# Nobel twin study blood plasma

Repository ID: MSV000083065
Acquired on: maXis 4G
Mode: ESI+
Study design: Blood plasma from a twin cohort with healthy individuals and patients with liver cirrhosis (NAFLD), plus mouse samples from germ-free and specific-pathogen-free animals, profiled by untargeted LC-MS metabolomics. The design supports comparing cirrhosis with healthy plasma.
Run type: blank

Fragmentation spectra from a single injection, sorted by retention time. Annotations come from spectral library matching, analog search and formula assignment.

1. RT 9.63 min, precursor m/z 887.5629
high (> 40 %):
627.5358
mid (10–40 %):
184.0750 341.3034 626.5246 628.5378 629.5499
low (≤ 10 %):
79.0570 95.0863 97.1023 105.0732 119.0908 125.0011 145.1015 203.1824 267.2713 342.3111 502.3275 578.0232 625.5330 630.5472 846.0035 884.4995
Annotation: Ion C47H84O13P+, likely [M+H]+ of C47H83O13P; structure open.
Peaks: m/z 629.5499 C41H73O4+ | m/z 627.5358 C41H71O4+ | m/z 626.5246 C41H70O4+• | m/z 341.3034 C21H41O3+ | m/z 145.1015 C11H13+

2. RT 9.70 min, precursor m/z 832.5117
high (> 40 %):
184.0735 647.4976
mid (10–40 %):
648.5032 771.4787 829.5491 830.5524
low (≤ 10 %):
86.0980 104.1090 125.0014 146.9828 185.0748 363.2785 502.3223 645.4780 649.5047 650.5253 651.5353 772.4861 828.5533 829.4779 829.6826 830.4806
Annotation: Ion C46H75NO10P+, likely [M+H]+ of C46H74NO10P; structure open.
Peaks: m/z 651.5353 C43H71O4+ | m/z 184.0735 C5H15NO4P+

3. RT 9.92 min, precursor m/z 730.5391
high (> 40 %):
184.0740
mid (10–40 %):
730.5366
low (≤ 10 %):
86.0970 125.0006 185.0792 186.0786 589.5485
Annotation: Level 3: PC 32:2 | C40H76NO8P | [M+H]+.
Peaks: m/z 730.5366 precursor | m/z 184.0740 C5H15NO4P+ | m/z 125.0006 C2H6O4P+

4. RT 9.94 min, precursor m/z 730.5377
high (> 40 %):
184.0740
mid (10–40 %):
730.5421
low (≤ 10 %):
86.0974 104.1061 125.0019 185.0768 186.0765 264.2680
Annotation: phosphatidylcholine; PC 32:2; C40H76NO8P; [M+H]+.
Peaks: m/z 730.5421 precursor | m/z 184.0740 C5H15NO4P+

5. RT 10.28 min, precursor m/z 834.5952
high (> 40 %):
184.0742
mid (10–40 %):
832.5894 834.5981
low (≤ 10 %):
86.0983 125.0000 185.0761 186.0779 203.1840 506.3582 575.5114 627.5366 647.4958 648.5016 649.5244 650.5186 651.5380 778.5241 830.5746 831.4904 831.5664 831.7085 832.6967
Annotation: [M+H]+ of PC 40:6, C48H84NO8P.
Peaks: m/z 834.5981 precursor | m/z 184.0742 C5H15NO4P+ | m/z 125.0000 C2H6O4P+

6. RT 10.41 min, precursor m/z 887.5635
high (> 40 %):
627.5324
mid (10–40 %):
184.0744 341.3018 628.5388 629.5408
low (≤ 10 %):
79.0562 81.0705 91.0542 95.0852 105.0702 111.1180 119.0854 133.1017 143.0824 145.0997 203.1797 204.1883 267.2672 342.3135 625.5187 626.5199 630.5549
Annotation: Ion C47H84O13P+, likely [M+H]+ of C47H83O13P; structure open.
Peaks: m/z 627.5324 C41H71O4+ | m/z 203.1797 C15H23+ | m/z 133.1017 C10H13+ | m/z 119.0854 C9H11+ | m/z 105.0702 C8H9+ | m/z 95.0852 C7H11+ | m/z 81.0705 C6H9+

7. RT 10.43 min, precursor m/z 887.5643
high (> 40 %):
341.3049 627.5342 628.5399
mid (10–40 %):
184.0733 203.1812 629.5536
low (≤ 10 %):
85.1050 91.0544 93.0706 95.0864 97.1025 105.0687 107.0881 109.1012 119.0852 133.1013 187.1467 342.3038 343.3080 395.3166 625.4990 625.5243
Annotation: Ion C47H84O13P+, likely [M+H]+ of C47H83O13P; structure open.
Peaks: m/z 629.5536 C41H73O4+ | m/z 627.5342 C41H71O4+ | m/z 625.4990 C44H65O2+ | m/z 395.3166 C24H43O4+ | m/z 341.3049 C21H41O3+ | m/z 184.0733 C9H12O4+• | m/z 133.1013 C10H13+ | m/z 119.0852 C9H11+ | m/z 109.1012 C8H13+ | m/z 95.0864 C7H11+ | m/z 93.0706 C7H9+

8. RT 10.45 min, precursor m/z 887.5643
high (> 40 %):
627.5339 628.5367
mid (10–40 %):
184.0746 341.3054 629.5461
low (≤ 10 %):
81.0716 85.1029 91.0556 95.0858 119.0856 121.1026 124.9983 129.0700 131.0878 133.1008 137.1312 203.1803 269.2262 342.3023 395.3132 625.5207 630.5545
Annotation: Ion C47H84O13P+, likely [M+H]+ of C47H83O13P; structure open. Likely class: Glycerophospholipids.
Peaks: m/z 627.5339 C41H71O4+ | m/z 625.5207 C41H69O4+ | m/z 341.3054 C21H41O3+ | m/z 269.2262 C20H29+ | m/z 133.1008 C10H13+ | m/z 119.0856 C9H11+

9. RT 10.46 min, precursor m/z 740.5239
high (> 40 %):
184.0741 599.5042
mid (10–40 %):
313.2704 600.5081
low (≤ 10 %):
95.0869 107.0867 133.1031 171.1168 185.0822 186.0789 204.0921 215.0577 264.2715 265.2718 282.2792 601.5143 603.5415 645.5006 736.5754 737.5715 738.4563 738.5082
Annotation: Composition C41H75NO8P+; not identified further.
Peaks: m/z 600.5081 C35H71NO4P+ | m/z 599.5042 C39H67O4+ | m/z 184.0741 C5H15NO4P+ | m/z 171.1168 C13H15+

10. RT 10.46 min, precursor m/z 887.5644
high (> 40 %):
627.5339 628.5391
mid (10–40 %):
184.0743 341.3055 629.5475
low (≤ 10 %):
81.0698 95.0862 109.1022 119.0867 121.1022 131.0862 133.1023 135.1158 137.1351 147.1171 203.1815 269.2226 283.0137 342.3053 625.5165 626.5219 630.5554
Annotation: Ion C47H84O13P+, likely [M+H]+ of C47H83O13P; structure open.
Peaks: m/z 629.5475 C41H73O4+ | m/z 627.5339 C41H71O4+ | m/z 341.3055 C21H41O3+ | m/z 95.0862 C7H11+

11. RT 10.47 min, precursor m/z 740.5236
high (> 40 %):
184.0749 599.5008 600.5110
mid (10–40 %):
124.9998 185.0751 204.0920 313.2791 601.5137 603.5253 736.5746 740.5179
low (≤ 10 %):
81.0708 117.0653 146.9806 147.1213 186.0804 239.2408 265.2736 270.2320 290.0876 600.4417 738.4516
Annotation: Composition C41H75NO8P+; not identified further.
Peaks: m/z 740.5179 precursor | m/z 600.5110 C35H71NO4P+ | m/z 600.4417 C33H63NO6P+ | m/z 599.5008 C39H67O4+ | m/z 184.0749 C12H10NO+ | m/z 124.9998 C2H6O4P+ | m/z 81.0708 C6H9+

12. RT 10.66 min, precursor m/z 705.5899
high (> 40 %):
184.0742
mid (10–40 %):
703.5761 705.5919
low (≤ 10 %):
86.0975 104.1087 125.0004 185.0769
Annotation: SM 34:0;O2, C39H81N2O6P, [M+H]+; sphingomyelin by its class-specific fragments.
Peaks: m/z 705.5919 precursor | m/z 184.0742 C5H15NO4P+ | m/z 125.0004 C2H6O4P+

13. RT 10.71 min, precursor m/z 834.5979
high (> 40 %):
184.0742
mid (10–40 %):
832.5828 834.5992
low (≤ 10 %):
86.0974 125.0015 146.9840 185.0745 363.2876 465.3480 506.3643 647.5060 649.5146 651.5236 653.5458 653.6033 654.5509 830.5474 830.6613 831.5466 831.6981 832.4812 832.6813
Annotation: [M+H]+ of PC 40:6, C48H84NO8P.
Peaks: m/z 834.5992 precursor | m/z 649.5146 C36H74O7P+ | m/z 184.0742 C5H15NO4P+ | m/z 86.0974 C5H12N+

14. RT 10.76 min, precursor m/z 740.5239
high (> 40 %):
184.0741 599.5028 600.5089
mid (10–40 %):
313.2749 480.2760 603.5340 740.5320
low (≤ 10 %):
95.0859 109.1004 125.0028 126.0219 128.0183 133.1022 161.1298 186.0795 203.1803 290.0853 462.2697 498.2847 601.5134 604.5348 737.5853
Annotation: Composition C41H75NO8P+; not identified further.
Peaks: m/z 603.5340 C39H71O4+ | m/z 599.5028 C39H67O4+ | m/z 313.2749 C19H37O3+ | m/z 203.1803 C15H23+ | m/z 184.0741 C5H15NO4P+ | m/z 109.1004 C8H13+ | m/z 95.0859 C7H11+

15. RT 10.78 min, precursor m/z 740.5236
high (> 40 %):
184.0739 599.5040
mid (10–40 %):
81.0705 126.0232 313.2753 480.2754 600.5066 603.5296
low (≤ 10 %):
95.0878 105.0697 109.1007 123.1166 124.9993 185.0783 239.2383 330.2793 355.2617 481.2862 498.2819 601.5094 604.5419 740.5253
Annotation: Composition C41H75NO8P+; not identified further. Likely class: Glycerophospholipids.
Peaks: m/z 740.5253 precursor | m/z 599.5040 C39H67O4+ | m/z 330.2793 C22H36NO+ | m/z 313.2753 C19H37O3+ | m/z 184.0739 C5H15NO4P+ | m/z 124.9993 C2H6O4P+ | m/z 123.1166 C9H15+ | m/z 109.1007 C8H13+ | m/z 105.0697 C8H9+ | m/z 81.0705 C6H9+

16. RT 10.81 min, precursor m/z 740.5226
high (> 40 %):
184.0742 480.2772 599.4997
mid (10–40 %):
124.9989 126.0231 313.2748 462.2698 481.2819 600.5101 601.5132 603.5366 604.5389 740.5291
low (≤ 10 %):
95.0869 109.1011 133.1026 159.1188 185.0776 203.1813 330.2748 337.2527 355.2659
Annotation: Composition C41H75NO8P+; not identified further.
Peaks: m/z 740.5291 precursor | m/z 603.5366 C39H71O4+ | m/z 600.5101 C35H71NO4P+ | m/z 337.2527 C24H33O+ | m/z 313.2748 C19H37O3+ | m/z 184.0742 C5H15NO4P+ | m/z 124.9989 C2H6O4P+ | m/z 109.1011 C8H13+

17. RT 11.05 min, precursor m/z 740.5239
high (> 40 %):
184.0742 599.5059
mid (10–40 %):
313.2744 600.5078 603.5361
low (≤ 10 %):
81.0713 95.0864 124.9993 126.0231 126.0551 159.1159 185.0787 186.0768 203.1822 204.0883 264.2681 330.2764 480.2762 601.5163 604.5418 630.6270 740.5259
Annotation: Composition C41H75NO8P+; not identified further.
Peaks: m/z 740.5259 precursor | m/z 603.5361 C39H71O4+ | m/z 601.5163 C39H69O4+ | m/z 599.5059 C39H67O4+ | m/z 313.2744 C19H37O3+ | m/z 264.2681 C18H34N+ | m/z 184.0742 C5H15NO4P+ | m/z 124.9993 C2H6O4P+ | m/z 95.0864 C7H11+

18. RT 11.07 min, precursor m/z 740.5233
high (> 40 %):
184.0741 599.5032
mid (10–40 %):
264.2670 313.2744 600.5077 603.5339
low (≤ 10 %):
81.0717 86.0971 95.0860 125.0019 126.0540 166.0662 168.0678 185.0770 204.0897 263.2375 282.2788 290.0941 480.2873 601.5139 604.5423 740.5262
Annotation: Composition C41H75NO8P+; not identified further. Likely class: Glycerophospholipids.
Peaks: m/z 740.5262 precursor | m/z 603.5339 C39H71O4+ | m/z 599.5032 C39H67O4+ | m/z 480.2873 C26H43NO5P+ | m/z 313.2744 C19H37O3+ | m/z 282.2788 C18H36NO+ | m/z 263.2375 C18H31O+ | m/z 184.0741 C5H15NO4P+ | m/z 86.0971 C5H12N+

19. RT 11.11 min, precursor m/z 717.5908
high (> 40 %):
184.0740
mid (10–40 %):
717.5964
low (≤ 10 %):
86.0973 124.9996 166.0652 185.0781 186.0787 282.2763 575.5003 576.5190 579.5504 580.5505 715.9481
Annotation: Lipid: SM 35:1;O2 (C40H81N2O6P, [M+H]+).
Peaks: m/z 717.5964 precursor | m/z 184.0740 C5H15NO4P+ | m/z 124.9996 C2H6O4P+

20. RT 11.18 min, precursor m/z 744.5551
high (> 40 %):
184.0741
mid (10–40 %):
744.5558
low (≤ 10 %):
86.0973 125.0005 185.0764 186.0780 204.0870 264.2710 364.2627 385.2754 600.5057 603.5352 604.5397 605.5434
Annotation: Composition C41H79NO8P+; not identified further. Likely class: Glycerophospholipids.
Peaks: m/z 744.5558 precursor | m/z 603.5352 C39H71O4+ | m/z 184.0741 C5H15NO4P+ | m/z 125.0005 C2H6O4P+

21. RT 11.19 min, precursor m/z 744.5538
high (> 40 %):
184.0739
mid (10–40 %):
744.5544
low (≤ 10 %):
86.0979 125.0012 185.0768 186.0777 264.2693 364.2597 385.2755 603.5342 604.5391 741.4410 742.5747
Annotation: Composition C41H79NO8P+; not identified further. Likely class: Glycerophospholipids.
Peaks: m/z 744.5544 precursor | m/z 184.0739 C5H15NO4P+

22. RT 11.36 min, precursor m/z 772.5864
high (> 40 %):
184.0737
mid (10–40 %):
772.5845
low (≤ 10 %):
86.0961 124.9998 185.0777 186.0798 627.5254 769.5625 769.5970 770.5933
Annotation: Composition C43H83NO8P+; not identified further. Likely class: Glycerophospholipids.
Peaks: m/z 772.5845 precursor | m/z 184.0737 C5H15NO4P+ | m/z 124.9998 C2H6O4P+

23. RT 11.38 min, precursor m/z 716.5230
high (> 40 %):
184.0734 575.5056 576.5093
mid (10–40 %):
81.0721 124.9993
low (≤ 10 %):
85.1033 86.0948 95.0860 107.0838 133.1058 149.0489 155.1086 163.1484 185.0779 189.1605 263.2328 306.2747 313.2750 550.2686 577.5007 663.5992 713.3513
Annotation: Composition C39H75NO8P+; not identified further.
Peaks: m/z 576.5093 C33H71NO4P+ | m/z 575.5056 C37H67O4+ | m/z 184.0734 C5H15NO4P+ | m/z 124.9993 C2H6O4P+ | m/z 95.0860 C7H11+

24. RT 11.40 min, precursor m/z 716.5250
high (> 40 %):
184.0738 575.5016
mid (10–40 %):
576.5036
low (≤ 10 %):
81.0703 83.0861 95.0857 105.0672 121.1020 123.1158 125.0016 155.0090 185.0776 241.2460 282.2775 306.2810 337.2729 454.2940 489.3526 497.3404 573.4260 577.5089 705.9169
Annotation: Composition C39H75NO8P+; not identified further.
Peaks: m/z 575.5016 C37H67O4+ | m/z 184.0738 C5H15NO4P+

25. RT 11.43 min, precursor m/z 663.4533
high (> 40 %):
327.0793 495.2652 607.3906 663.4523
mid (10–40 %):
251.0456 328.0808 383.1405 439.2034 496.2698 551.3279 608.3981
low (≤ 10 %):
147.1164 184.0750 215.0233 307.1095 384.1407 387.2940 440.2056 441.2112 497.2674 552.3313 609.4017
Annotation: Level 3: C42H63O4P | [M+H]+ | Tris(2,4-di-tert-butylphenyl)phosphate or isomer | CC(C)(C)c1ccc(OP(=O)(Oc2ccc(C(C)(C)C)cc2C(C)(C)C)Oc2ccc(C(C)(C)C)cc2C(C)(C)C)c(C(C)(C)C)c1.
Peaks: m/z 663.4523 precursor | m/z 608.3981 C38H57O4P+• | m/z 607.3906 C38H56O4P+ (loss of C4H8) | m/z 551.3279 C34H48O4P+ | m/z 495.2652 C30H40O4P+ | m/z 439.2034 C26H32O4P+ | m/z 383.1405 C22H24O4P+
